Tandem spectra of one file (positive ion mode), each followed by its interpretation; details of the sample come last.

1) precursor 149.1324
[55.0547 57] = C4H7+ (loss of C7H10)
[69.0702 107] = C5H9+ (loss of C6H8)
[79.0544 140] = C6H7+ (loss of C5H10)
[81.0700 262] = C6H9+ (loss of C5H8)
[91.0541 57] = C7H7+ (loss of C4H10)
[93.0699 647] = C7H9+ (loss of C4H8)
[107.0855 467] = C8H11+ (loss of C3H6)
[121.0647 331]
[121.1011 302] = C9H13+ (loss of C2H4)
[149.1325 999] = C11H17+ precursor
Annotation?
Ion formula C11H17+; adduct and structure open. Retention 4.4 min.

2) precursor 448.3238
[75.0265 999] = C3H7S+
[92.0529 238] = C3H10NS+
[161.1324 92] = C12H17+
[174.0955 65] = C8H16NOS+
[201.1641 70] = C15H21+
[321.2584 111] = C24H33+ (loss of C3H13NO2S)
[339.2685 135] = C24H35O+ (loss of C3H11NOS)
[430.3139 432] = C27H44NOS+ (loss of H2O)
[431.3156 90]
[448.3249 168] = C27H46NO2S+ precursor
Which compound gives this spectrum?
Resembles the [M+H-H2O]+ spectrum of Met-HDCA (CSCCC(NC(=O)CCC(C)C1CCC2C3CC(O)C4CC(O)CCC4(C)C3CCC12C)C(=O)O, m/z 506.3299); the precursor differs by -C2H2O2. (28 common, 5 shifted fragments) Ion formula C27H46NO2S+. The formula is firmer than the structure. Retention 5.3 min.

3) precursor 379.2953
[67.0545 104] = C5H7+
[72.0811 467] = C4H10N+
[81.0702 241] = C6H9+
[95.0854 113] = C7H11+
[147.0799 106] = C10H11O+
[245.1898 99] = C17H25O+ (loss of C5H14N2O2)
[344.2583 430] = C22H34NO2+ (loss of H2O + NH3)
[361.2852 999] = C22H37N2O2+ (loss of H2O)
[362.2877 150]
[379.2977 296] = C22H39N2O3+ precursor
Identity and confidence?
C22H39N2O3+; most likely C22H38N2O3 as [M+H]+. No structure assigned. Retention 4.6 min.

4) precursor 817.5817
[81.0701 38]
[147.1167 80] = C11H15+
[159.1170 169] = C12H15+
[161.1322 109] = C12H17+
[173.1322 44] = C13H17+
[337.2507 147]
[355.2632 999] = C24H35O2+
[356.2663 150]
[373.2738 463] = C24H37O3+
[374.2767 80]
Identity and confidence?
Ion formula C48H81O10+; adduct and structure open. Retention 4.5 min.
Ranked candidates for C24H40O5 [2M+H]+: Muricholic acid, CC(CCC(=O)O)C1CCC2C3C(O)C(O)C4CC(O)CCC4(C)C3CCC12C (30%) | something else (70%)

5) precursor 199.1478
[74.0967 45]
[91.0543 36] = C7H7+ (loss of C8H12)
[105.0703 46] = C8H9+ (loss of C7H10)
[119.0854 35] = C9H11+ (loss of C6H8)
[131.0859 39] = C10H11+ (loss of C5H8)
[143.0855 228] = C11H11+ (loss of C4H8)
[157.1013 231] = C12H13+ (loss of C3H6)
[171.1167 55] = C13H15+ (loss of C2H4)
[184.1249 30] = C14H16+•
[199.1481 999] = C15H19+ precursor
Which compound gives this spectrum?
Ion formula C15H19+; adduct and structure open. Retention 4.5 min.

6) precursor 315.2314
[85.0649 506] = C5H9O+
[153.8795 66]
[246.9891 68]
[297.2211 100] = C21H29O+ (loss of H2O)
[315.2313 999] = C21H31O2+ precursor
Which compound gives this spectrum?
Ion formula C21H31O2+; adduct and structure open. Retention 5.3 min.
Ranked candidates for C21H30O2 [M+H]+: Progesterone, CC(=O)C1CCC2C3CC=C4CC(=O)CCC4(C)C3CCC12C (25%) | CC(=O)C1CCC2C3C(C)C4=CC(=O)CCC4(C)C3CCC12C (7%) | 5beta-pregn-11-ene-3,20-dione, CC(=O)C1CCC2C3CCC4CC(=O)CCC4(C)C3C=CC12C (6%) | CC(=O)C1CCC2C3CCC4CC(=O)C=CC4(C)C3CCC12C (4%) | something else (58%)

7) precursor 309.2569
[107.0855 82] = C8H11+
[145.1012 525] = C11H13+ (loss of C12H20)
[147.1168 79] = C11H15+ (loss of C12H18)
[149.1325 209] = C11H17+ (loss of C12H16)
[199.1480 88] = C15H19+ (loss of C8H14)
[201.1637 117] = C15H21+ (loss of C8H12)
[213.1638 74] = C16H21+ (loss of C7H12)
[215.1795 128] = C16H23+ (loss of C7H10)
[227.1795 80] = C17H23+ (loss of C6H10)
[309.2572 999] = C23H33+ precursor
Which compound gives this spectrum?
Ion formula C23H33+; adduct and structure open. May be an in-source fragment. Retention 5.4 min.

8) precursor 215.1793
[105.0702 109] = C8H9+ (loss of C8H14)
[107.0855 114] = C8H11+ (loss of C8H12)
[119.0855 167] = C9H11+ (loss of C7H12)
[121.1011 88] = C9H13+ (loss of C7H10)
[133.1011 201] = C10H13+ (loss of C6H10)
[145.1008 126] = C11H13+ (loss of C5H10)
[151.9376 109]
[159.1166 191] = C12H15+ (loss of C4H8)
[173.1318 96] = C13H17+ (loss of C3H6)
[215.1795 999] = C16H23+ precursor
What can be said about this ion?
Ion formula C16H23+; adduct and structure open. Retention 5.1 min.

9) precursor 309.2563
[81.0701 58] = C6H9+
[95.0855 55] = C7H11+
[145.1013 55] = C11H13+ (loss of C12H20)
[147.1167 82] = C11H15+ (loss of C12H18)
[149.1323 53] = C11H17+ (loss of C12H16)
[159.1167 100] = C12H15+ (loss of C11H18)
[161.1324 103] = C12H17+ (loss of C11H16)
[199.1481 116] = C15H19+ (loss of C8H14)
[213.1635 94] = C16H21+ (loss of C7H12)
[309.2567 999] = C23H33+ precursor
What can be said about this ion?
Ion formula C23H33+; adduct and structure open. May be an in-source fragment. Retention 4.5 min.

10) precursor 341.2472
[95.0854 73] = C7H11+
[105.0699 76] = C8H9+
[107.0854 86] = C8H11+
[159.1166 86] = C12H15+ (loss of C11H18O2)
[171.1170 164] = C13H15+ (loss of C10H18O2)
[199.1476 84] = C15H19+ (loss of C8H14O2)
[213.1631 106] = C16H21+ (loss of C7H12O2)
[281.2255 140] = C21H29+ (loss of C2H4O2)
[323.2370 127] = C23H31O+ (loss of H2O)
[341.2476 999] = C23H33O2+ precursor
What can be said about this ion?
C23H33O2+; most likely C23H36O4 as [M+H-2H2O]+. No structure assigned. Retention 4.6 min.
Ranked candidates for C23H36O4 [M+H-2H2O]+: CC(CC(=O)O)C1CCC2C3C=CC4CC(O)CCC4(C)C3CC(O)C12C (8%) | CC(CC(=O)O)C1C=CC2C3C(O)CC4CC(O)CCC4(C)C3CCC12C (in silico) (3%) | something else (89%)

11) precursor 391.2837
[105.0700 224] = C8H9+
[107.0857 233] = C8H11+
[133.1011 197] = C10H13+
[145.1013 202] = C11H13+
[147.1168 176] = C11H15+
[159.1172 444] = C12H15+
[161.1325 229] = C12H17+
[337.2526 289] = C24H33O+ (loss of 3 H2O)
[355.2633 836] = C24H35O2+ (loss of 2 H2O)
[373.2732 999] = C24H37O3+ (loss of H2O)
Which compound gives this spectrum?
Ion formula C24H39O4+; adduct and structure open. Class: Steroids and steroid derivatives. Retention 5.2 min.

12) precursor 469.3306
[95.0853 629] = C7H11+
[109.1011 471] = C8H13+
[147.1169 492] = C11H15+
[161.1325 508] = C12H17+
[173.1328 560] = C13H17+
[187.1481 992] = C14H19+
[191.1794 999] = C14H23+
[203.1795 818] = C15H23+
[233.1528 624] = C15H21O2+
[469.3351 562] = C30H45O4+ precursor
What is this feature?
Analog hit: 3-O-acetyl-11-hydroxy-beta-boswellic acid | CC(=O)OC1CCC2(C)C(CCC3(C)C2C(O)C=C2C4C(C)C(C)CCC4(C)CCC23C)C1(C)C(=O)O | [M+H-H2O]+ | delta -28.0313 | -C2H4. 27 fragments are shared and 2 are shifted. Ion formula C30H45O4+. The scaffold is a hypothesis. Retention 5.4 min.

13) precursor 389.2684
[81.0700 134] = C6H9+
[95.0856 193] = C7H11+
[121.1014 191] = C9H13+
[147.1167 235] = C11H15+
[159.1169 142] = C12H15+
[193.1222 272] = C12H17O2+ (loss of C12H20O2)
[335.2361 165] = C24H31O+ (loss of 3 H2O)
[353.2470 459] = C24H33O2+ (loss of 2 H2O)
[371.2585 298] = C24H35O3+ (loss of H2O)
[389.2690 999] = C24H37O4+ precursor
Best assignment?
Ion formula C24H37O4+; adduct and structure open. Class: Steroids and steroid derivatives. Retention 4.9 min.
Ranked candidates for C24H36O4 [M+H]+: 3beta-Hydroxy-11-oxo-5beta-chol-8-en-24-oic Acid, CC(CCC(=O)O)C1CCC2C3=C(C(=O)CC21C)C1(C)CCC(O)CC1CC3 (18%) | 3beta-Hydroxy-7-oxochol-5-en-24-oic Acid, CC(CCC(=O)O)C1CCC2C3C(=O)C=C4CC(O)CCC4(C)C3CCC12C (9%) | 3,6-Diketocholanic acid, CC(CCC(=O)O)C1CCC2C3CC(=O)C4CC(=O)CCC4(C)C3CCC12C (4%) | something else (69%)

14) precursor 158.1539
[57.0703 104] = C4H9+ (loss of C5H11NO)
[76.9331 19]
[102.0913 425] = C5H12NO+ (loss of C4H8)
[103.0947 14]
[117.9596 32]
[131.0856 16]
[135.9698 22]
[144.0929 9]
[158.1540 999] = C9H20NO+ precursor
Identity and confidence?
C9H20NO+; most likely C9H19NO as [M+H]+. No structure assigned. Retention 4.6 min.

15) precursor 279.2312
[67.0546 692] = C5H7+
[81.0700 999] = C6H9+ (loss of C12H22O2)
[85.1012 186] = C6H13+ (loss of C12H18O2)
[95.0855 838] = C7H11+ (loss of C11H20O2)
[107.0856 178] = C8H11+ (loss of C10H20O2)
[109.1012 364] = C8H13+ (loss of C10H18O2)
[123.1166 219] = C9H15+ (loss of C9H16O2)
[133.1011 172] = C10H13+ (loss of C8H18O2)
[137.1324 175] = C10H17+ (loss of C8H14O2)
[279.2325 650] = C18H31O2+ precursor
What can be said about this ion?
Ion formula C18H31O2+; adduct and structure open. Retention 4.6 min.

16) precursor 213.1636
[88.0759 67]
[119.0855 57] = C9H11+ (loss of C7H10)
[143.0858 130] = C11H11+ (loss of C5H10)
[145.1008 58] = C11H13+ (loss of C5H8)
[149.9403 137]
[157.1010 139] = C12H13+ (loss of C4H8)
[171.1165 139] = C13H15+ (loss of C3H6)
[185.1326 49] = C14H17+ (loss of C2H4)
[195.1163 49]
[213.1633 999] = C16H21+ precursor
Best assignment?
Ion formula C16H21+; adduct and structure open. Retention 4.7 min.
Ranked candidates for C16H22O [M+H-H2O]+: 1,1,4a-trimethyl-3,4,9,9a-tetrahydro-2H-fluoren-9-ol, CC1(C)CCCC2(C)c3ccccc3C(O)C12 (8%) | 1,4a-dimethyl-2,3,4,9,10,10a-hexahydrophenanthren-1-ol, CC1(O)CCCC2(C)c3ccccc3CCC12 (6%) | 2,4a-dimethyl-1,3,4,9,10,10a-hexahydrophenanthren-2-ol, CC1(O)CCC2(C)c3ccccc3CCC2C1 (5%) | something else (81%)

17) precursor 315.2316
[107.0856 58] = C8H11+
[121.1012 80] = C9H13+ (loss of C12H18O2)
[145.1013 77] = C11H13+ (loss of C10H18O2)
[147.1166 60] = C11H15+ (loss of C10H16O2)
[173.1321 62] = C13H17+ (loss of C8H14O2)
[253.1951 74] = C19H25+ (loss of C2H6O2)
[255.2124 83]
[279.2096 62] = C21H27+ (loss of 2 H2O)
[297.2210 259] = C21H29O+ (loss of H2O)
[315.2311 999] = C21H31O2+ precursor
Identity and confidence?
Ion formula C21H31O2+; adduct and structure open. Retention 4.3 min.
Ranked candidates: 5beta-dihydrodeoxycorticosterone, CC12CCC(=O)CC1CCC1C2CCC2(C)C(C(=O)CO)CCC12 as [M+H-H2O]+ (30%) | 16-Dehydropregnenolone, CC(=O)C1=CCC2C3CC=C4CC(O)CCC4(C)C3CCC12C as [M+H]+ (19%) | Tetrahydrodeoxycortisol, CC12CCC(O)CC1CCC1C2CCC2(C)C1CCC2(O)C(=O)CO as [M+H-2H2O]+ (7%) | CC(=O)C1=CCC2C3CCC4CC(O)(O)CCC4(C)C3CCC12C as [M+H-H2O]+ (3%) | something else (41%)

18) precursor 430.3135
[75.0265 999] = C3H7S+
[81.0700 116] = C6H9+
[92.0528 300] = C3H10NS+
[95.0857 106] = C7H11+
[135.1169 132] = C10H15+
[147.1167 100] = C11H15+
[161.1328 176] = C12H17+
[215.1796 120] = C16H23+
[339.2679 104] = C24H35O+ (loss of C3H9NS)
[430.3143 419] = C27H44NOS+ precursor
Best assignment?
Ion formula probably C27H44NOS+. Retention 5.3 min.

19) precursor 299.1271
[107.0491 685] = C7H7O+ from *Cc1cccc(O)c1
[133.0647 999] = C9H9O+ (loss of C9H10O3)
[134.0679 54]
[145.0647 53] = C10H9O+ (loss of C8H10O3)
[149.0597 76] = C9H9O2+ (loss of C9H10O2)
[235.1115 77] = C17H15O+ (loss of CH2O2 + H2O)
[245.0959 75] = C18H13O+ (loss of 3 H2O)
[263.1063 180] = C18H15O2+ (loss of 2 H2O)
[281.1168 132] = C18H17O3+ (loss of H2O)
[299.1267 72] = C18H19O4+ precursor
What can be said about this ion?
Level 2: Enterolactone | C18H18O4 | [M+H]+ | O=C1OCC(Cc2cccc(O)c2)C1Cc1cccc(O)c1. Retention 4.2 min.

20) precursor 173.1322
[91.0541 24] = C7H7+ (loss of C6H10)
[93.0698 24] = C7H9+ (loss of C6H8)
[105.0698 33] = C8H9+ (loss of C5H8)
[117.0698 104] = C9H9+ (loss of C4H8)
[119.0854 36] = C9H11+ (loss of C4H6)
[131.0855 285] = C10H11+ (loss of C3H6)
[143.0854 32] = C11H11+ (loss of C2H6)
[145.1011 186] = C11H13+ (loss of C2H4)
[158.1090 111] = C12H14+•
[173.1324 999] = C13H17+ precursor
Identity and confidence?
Ion formula C13H17+; adduct and structure open. Retention 4.5 min.

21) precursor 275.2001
[95.0855 302] = C7H11+ (loss of C11H16O2)
[107.0854 191] = C8H11+ (loss of C10H16O2)
[119.0855 196] = C9H11+ (loss of C9H16O2)
[121.1011 174] = C9H13+ (loss of C9H14O2)
[133.1011 295] = C10H13+ (loss of C8H14O2)
[135.1167 313] = C10H15+ (loss of C8H12O2)
[147.1167 245] = C11H15+ (loss of C7H12O2)
[161.1325 221] = C12H17+ (loss of C6H10O2)
[257.1898 165] = C18H25O+ (loss of H2O)
[275.2002 999] = C18H27O2+ precursor
What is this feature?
Ion formula C18H27O2+; adduct and structure open. Retention 5.1 min.

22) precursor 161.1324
[67.0545 62] = C5H7+ (loss of C7H10)
[79.0544 57] = C6H7+ (loss of C6H10)
[81.0699 202] = C6H9+ (loss of C6H8)
[91.0543 165] = C7H7+ (loss of C5H10)
[93.0699 145] = C7H9+ (loss of C5H8)
[95.0855 75] = C7H11+ (loss of C5H6)
[105.0699 517] = C8H9+ (loss of C4H8)
[119.0855 529] = C9H11+ (loss of C3H6)
[133.1011 300] = C10H13+ (loss of C2H4)
[161.1325 999] = C12H17+ precursor
What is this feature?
Ion formula C12H17+; adduct and structure open. Retention 5.2 min.

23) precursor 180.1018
[56.9653 31]
[110.0964 28] = C7H12N+ (loss of C3H2O2)
[116.9719 37]
[120.0808 138] = C8H10N+ (loss of C2H4O2)
[121.0887 98] = C8H11N+•
[134.0964 21] = C9H12N+ (loss of CH2O2)
[136.1121 39] = C9H14N+ (loss of CO2)
[138.0913 163] = C8H12NO+ (loss of C2H2O)
[162.0914 64] = C10H12NO+ (loss of H2O)
[180.1019 999] = C10H14NO2+ precursor
Which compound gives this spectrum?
Ion formula C10H14NO2+; adduct and structure open. Retention 5.2 min.

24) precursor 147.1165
[67.0545 48] = C5H7+ (loss of C6H8)
[79.0544 49] = C6H7+ (loss of C5H8)
[81.0701 37] = C6H9+ (loss of C5H6)
[91.0542 273] = C7H7+ (loss of C4H8)
[105.0699 637] = C8H9+ (loss of C3H6)
[106.0729 35]
[119.0855 478] = C9H11+ (loss of C2H4)
[123.9644 134]
[145.1011 36]
[147.1167 999] = C11H15+ precursor
Annotation?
Ion formula C11H15+; adduct and structure open. Retention 5.1 min.

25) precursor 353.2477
[81.0699 87] = C6H9+
[95.0856 96] = C7H11+
[105.0700 84] = C8H9+
[145.1010 88] = C11H13+
[157.1012 160] = C12H13+ (loss of C12H20O2)
[159.1171 169] = C12H15+ (loss of C12H18O2)
[171.1169 84] = C13H15+ (loss of C11H18O2)
[211.1480 90] = C16H19+ (loss of C8H14O2)
[335.2368 275] = C24H31O+ (loss of H2O)
[353.2485 999] = C24H33O2+ precursor
Best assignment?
Ion formula C24H33O2+; adduct and structure open. Retention 4.9 min.

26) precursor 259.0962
[93.0700 26]
[119.0491 39]
[121.0647 500] = C8H9O+ from *C(C)c1ccc(O)cc1
[137.0596 136] = C8H9O2+ (loss of C7H6O2)
[149.0597 999] = C9H9O2+ from *C(=O)C(C)c1ccc(O)cc1
[150.0634 38]
[165.0544 202] = C9H9O3+ from *C(C)C(=O)c1ccc(O)cc1O
[213.0908 64] = C14H13O2+ (loss of CH2O2)
[241.0851 28]
[259.0962 85] = C15H15O4+ precursor
Identity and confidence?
Best structure, with high confidence: O-Desmethylangolensin, CC(C(=O)c1ccc(O)cc1O)c1ccc(O)cc1 (C15H14O4, [M+H]+). Retention 4.4 min.
Ranked candidates for C15H14O4 [M+H]+: O-Desmethylangolensin, CC(C(=O)c1ccc(O)cc1O)c1ccc(O)cc1 (97%) | something else (3%)

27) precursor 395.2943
[81.0700 90] = C6H9+
[105.0699 90] = C8H9+
[109.1011 81] = C8H13+
[157.0999 98]
[159.1167 107] = C12H15+
[199.1471 89]
[213.1633 115] = C16H21+ (loss of C11H18O2)
[253.1950 365] = C19H25+ (loss of C8H14O2)
[281.2260 131] = C21H29+ (loss of C6H10O2)
[395.2944 999] = C27H39O2+ precursor
What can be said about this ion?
Ion formula C27H39O2+; adduct and structure open. Retention 5.3 min.

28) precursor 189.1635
[81.0700 157] = C6H9+ (loss of C8H12)
[93.0698 137] = C7H9+ (loss of C7H12)
[95.0855 271] = C7H11+ (loss of C7H10)
[105.0699 85] = C8H9+ (loss of C6H12)
[107.0855 253] = C8H11+ (loss of C6H10)
[109.1012 79] = C8H13+ (loss of C6H8)
[119.0854 108] = C9H11+ (loss of C5H10)
[133.1011 265] = C10H13+ (loss of C4H8)
[147.1167 137] = C11H15+ (loss of C3H6)
[189.1637 999] = C14H21+ precursor
What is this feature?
Ion formula C14H21+; adduct and structure open. Retention 5.1 min.

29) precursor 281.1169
[105.0699 36]
[107.0491 63] = C7H7O+ (loss of C11H10O2)
[133.0647 999] = C9H9O+ (loss of C9H8O2)
[134.0679 40]
[149.0597 93] = C9H9O2+ (loss of C9H8O)
[235.1118 22]
[245.0958 67] = C18H13O+ (loss of 2 H2O)
[263.1064 150] = C18H15O2+ (loss of H2O)
[281.1168 183] = C18H17O3+ precursor
Annotation?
Ion formula C18H17O3+; adduct and structure open. Class: Furanoid lignans. Retention 4.2 min.
Ranked candidates for C18H18O4 [M+H-H2O]+: Enterolactone, O=C1OCC(Cc2cccc(O)c2)C1Cc1cccc(O)c1 (30%) | something else (70%)

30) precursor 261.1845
[95.0854 304] = C7H11+ (loss of C10H14O2)
[105.0698 239] = C8H9+ (loss of C9H16O2)
[107.0856 240] = C8H11+ (loss of C9H14O2)
[119.0854 480] = C9H11+ (loss of C8H14O2)
[133.1010 342] = C10H13+ (loss of C7H12O2)
[147.1168 348] = C11H15+ (loss of C6H10O2)
[161.1325 334] = C12H17+ (loss of C5H8O2)
[201.1640 368] = C15H21+ (loss of C2H4O2)
[243.1741 233] = C17H23O+ (loss of H2O)
[261.1845 999] = C17H25O2+ precursor
What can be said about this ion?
Ion formula C17H25O2+; adduct and structure open. Retention 5.1 min.

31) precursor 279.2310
[67.0545 614] = C5H7+
[81.0701 899] = C6H9+ (loss of C12H22O2)
[95.0855 753] = C7H11+ (loss of C11H20O2)
[107.0856 270] = C8H11+ (loss of C10H20O2)
[109.1010 608] = C8H13+ (loss of C10H18O2)
[121.1009 346] = C9H13+ (loss of C9H18O2)
[123.1165 256] = C9H15+ (loss of C9H16O2)
[147.1166 296] = C11H15+ (loss of C7H16O2)
[261.2214 320] = C18H29O+ (loss of H2O)
[279.2338 999] = C18H31O2+ precursor
What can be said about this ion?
C18H30O2, [M+H]+: FA 18:3 or an isomer (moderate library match). Retention 5.3 min.

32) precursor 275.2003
[81.0700 104] = C6H9+ (loss of C12H18O2)
[91.0543 184] = C7H7+ (loss of C11H20O2)
[93.0700 114] = C7H9+ (loss of C11H18O2)
[105.0701 138] = C8H9+ (loss of C10H18O2)
[119.0854 196] = C9H11+ (loss of C9H16O2)
[131.0855 100] = C10H11+ (loss of C8H16O2)
[133.1011 213] = C10H13+ (loss of C8H14O2)
[147.1169 187] = C11H15+ (loss of C7H12O2)
[257.1898 126] = C18H25O+ (loss of H2O)
[275.2003 999] = C18H27O2+ precursor
What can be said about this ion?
Ion formula C18H27O2+; adduct and structure open. Retention 4.3 min.

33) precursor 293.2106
[67.0546 388] = C5H7+
[79.0543 287] = C6H7+
[81.0700 618] = C6H9+
[93.0699 311] = C7H9+
[95.0855 405] = C7H11+ (loss of C11H18O3)
[109.1012 426] = C8H13+ (loss of C10H16O3)
[121.1011 387] = C9H13+ (loss of C9H16O3)
[168.1022 286]
[275.2006 285] = C18H27O2+ (loss of H2O)
[293.2105 999] = C18H29O3+ precursor
Which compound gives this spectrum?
Ion formula C18H29O3+; adduct and structure open. Retention 4.3 min.

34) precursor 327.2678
[107.0855 123] = C8H11+
[133.1013 98] = C10H13+ (loss of C13H22O)
[147.1166 279] = C11H15+ (loss of C12H20O)
[149.1327 167] = C11H17+ (loss of C12H18O)
[161.1325 582] = C12H17+ (loss of C11H18O)
[199.1483 125] = C15H19+ (loss of C8H16O)
[201.1636 210] = C15H21+ (loss of C8H14O)
[215.1799 219] = C16H23+ (loss of C7H12O)
[309.2574 458] = C23H33+ (loss of H2O)
[327.2679 999] = C23H35O+ precursor
Which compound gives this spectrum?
Ion formula C23H35O+; adduct and structure open. Class: Steroids and steroid derivatives. Retention 5.2 min.
Ranked candidates for C23H34O [M+H]+: C=C1C=CCC23CCC4C(CCC5CC(O)CCC54C)C2CCC13 (7%) | C#CC(C)C1CCC2C3CC=C4CC(O)CCC4(C)C3CCC12C (6%) | CC1CC(O)CC2CCC3=C4CCC5CCCCC5C4=CCC3C12 (3%) | something else (84%)

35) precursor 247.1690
[81.0700 246] = C6H9+ (loss of C10H14O2)
[105.0698 389] = C8H9+ (loss of C8H14O2)
[119.0855 407] = C9H11+ (loss of C7H12O2)
[133.1010 254] = C10H13+ (loss of C6H10O2)
[145.1009 195] = C11H13+ (loss of C5H10O2)
[147.1168 342] = C11H15+ (loss of C5H8O2)
[187.1480 457] = C14H19+ (loss of C2H4O2)
[211.1480 260] = C16H19+ (loss of 2 H2O)
[229.1591 186] = C16H21O+ (loss of H2O)
[247.1689 999] = C16H23O2+ precursor
What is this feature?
Ion formula C16H23O2+; adduct and structure open. Retention 5.1 min.

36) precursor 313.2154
[119.0855 662] = C9H11+ (loss of C12H18O2)
[133.1011 567] = C10H13+ (loss of C11H16O2)
[145.1011 297] = C11H13+ (loss of C10H16O2)
[157.1012 453] = C12H13+ (loss of C9H16O2)
[159.1168 318] = C12H15+ (loss of C9H14O2)
[171.1167 743] = C13H15+ (loss of C8H14O2)
[173.1324 189] = C13H17+ (loss of C8H12O2)
[185.1324 314] = C14H17+ (loss of C7H12O2)
[199.1480 225] = C15H19+ (loss of C6H10O2)
[313.2156 999] = C21H29O2+ precursor
What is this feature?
Ion formula probably C21H29O2+. Retention 4.5 min.

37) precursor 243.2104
[81.0700 116] = C6H9+ (loss of C12H18)
[95.0855 144] = C7H11+ (loss of C11H16)
[109.1012 77] = C8H13+ (loss of C10H14)
[133.1010 97] = C10H13+ (loss of C8H14)
[135.1167 122] = C10H15+ (loss of C8H12)
[147.1166 153] = C11H15+ (loss of C7H12)
[149.1325 109] = C11H17+ (loss of C7H10)
[161.1325 105] = C12H17+ (loss of C6H10)
[187.1480 132] = C14H19+ (loss of C4H8)
[243.2105 999] = C18H27+ precursor
What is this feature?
Ion formula C18H27+; adduct and structure open. Retention 5.1 min.

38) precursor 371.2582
[95.0859 199] = C7H11+
[145.1019 247] = C11H13+
[147.1173 180] = C11H15+
[157.1016 185] = C12H13+
[159.1173 190] = C12H15+
[211.1487 179] = C16H19+ (loss of C8H16O3)
[227.1804 208] = C17H23+ (loss of C7H12O3)
[335.2374 198] = C24H31O+ (loss of 2 H2O)
[353.2476 999] = C24H33O2+ (loss of H2O)
[371.2585 910] = C24H35O3+ precursor
Best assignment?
Ion formula C24H35O3+; adduct and structure open. Retention 4.2 min.

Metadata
Source: Rattus norvegicus
Instrument: Q Exactive
Method: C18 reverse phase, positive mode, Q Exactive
Extract: 50% MeOH
Setting: site MI
Material: cecum
Study: CMI - SEED - Cecum Metabolomics
Repository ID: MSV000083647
